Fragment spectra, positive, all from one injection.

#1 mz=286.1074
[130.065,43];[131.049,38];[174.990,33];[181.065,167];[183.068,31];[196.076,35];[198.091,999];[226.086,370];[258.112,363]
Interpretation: Fragment formulas: 258.112 C15H16NO3+, 226.086 C14H12NO2+, 198.091 C13H12NO+, 181.065 C13H9O+. Ion C16H16NO4+, likely [M+H]+ of C16H15NO4; structure open. tR 165 s.

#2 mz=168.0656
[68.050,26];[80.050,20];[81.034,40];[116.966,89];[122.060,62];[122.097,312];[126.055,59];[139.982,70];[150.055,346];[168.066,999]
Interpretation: Peaks explained: 150.055 C8H8NO2+, 126.055 C6H8NO2+, 122.060 C7H8NO+. Ion C8H10NO3+, likely [M+H]+ of C8H9NO3; structure open. tR 166 s.

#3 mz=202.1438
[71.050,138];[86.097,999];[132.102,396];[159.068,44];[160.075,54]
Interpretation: Fragments: 132.102 C6H14NO2+, 86.097 C5H12N+, 71.050 C4H7O+. Ion C10H20NO3+, likely [M+H]+ of C10H19NO3; structure open. tR 166 s.

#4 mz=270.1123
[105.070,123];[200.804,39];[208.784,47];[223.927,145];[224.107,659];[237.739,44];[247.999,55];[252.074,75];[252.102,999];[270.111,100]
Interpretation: Assigned ions: 252.102 C16H14NO2+, 224.107 C15H14NO+, 105.070 C8H9+. Ion C16H16NO3+, likely [M+H]+ of C16H15NO3; structure open. tR 166 s.

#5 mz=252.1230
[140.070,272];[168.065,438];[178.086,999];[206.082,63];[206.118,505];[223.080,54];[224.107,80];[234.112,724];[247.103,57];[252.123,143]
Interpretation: Main product ions: 234.112 C13H16NO3+, 206.118 C12H16NO2+, 206.082 C11H12NO3+, 178.086 C10H12NO2+, 168.065 C8H10NO3+, 140.070 C7H10NO2+. Ion formula C13H18NO4+; adduct and structure open. tR 167 s.

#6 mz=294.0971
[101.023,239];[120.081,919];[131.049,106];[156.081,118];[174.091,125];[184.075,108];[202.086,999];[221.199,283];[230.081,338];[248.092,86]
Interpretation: Main product ions: 230.081 C13H12NO3+, 202.086 C12H12NO2+, 120.081 C8H10N+, 101.023 C4H5O3+. Ion C14H16NO6+, likely [M+H]+ of C14H15NO6; structure open. Likely class: Carboxylic acids and derivatives. tR 167 s.
Chance of each structure for C14H15NO6 [M+H]+: O=C(O)CCC(=O)C(=O)NC(Cc1ccccc1)C(=O)O (in silico), p=19%; O=C(CCC(=O)C(=O)O)NC(Cc1ccccc1)C(=O)O (in silico), p=3%; none of these, p=78%

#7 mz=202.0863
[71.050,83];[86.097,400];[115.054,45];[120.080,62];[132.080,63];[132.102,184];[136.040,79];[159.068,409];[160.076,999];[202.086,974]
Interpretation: Assigned ions: 160.076 C10H10NO+, 136.040 C7H6NO2+, 132.080 C9H10N+, 71.050 C4H7O+. Ion formula C12H12NO2+; adduct and structure open. tR 169 s.

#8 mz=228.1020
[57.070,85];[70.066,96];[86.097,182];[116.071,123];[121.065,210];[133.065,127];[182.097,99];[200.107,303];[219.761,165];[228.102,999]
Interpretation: Ion formula C14H14NO2+; adduct and structure open. tR 170 s.

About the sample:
The study covers: Botrytis cinerea, Bacillus subtilis
Acquired on: Q Exactive HF
Run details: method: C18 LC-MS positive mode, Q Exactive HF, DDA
Title: Botrytis-Bacillus - Interaction
Tags: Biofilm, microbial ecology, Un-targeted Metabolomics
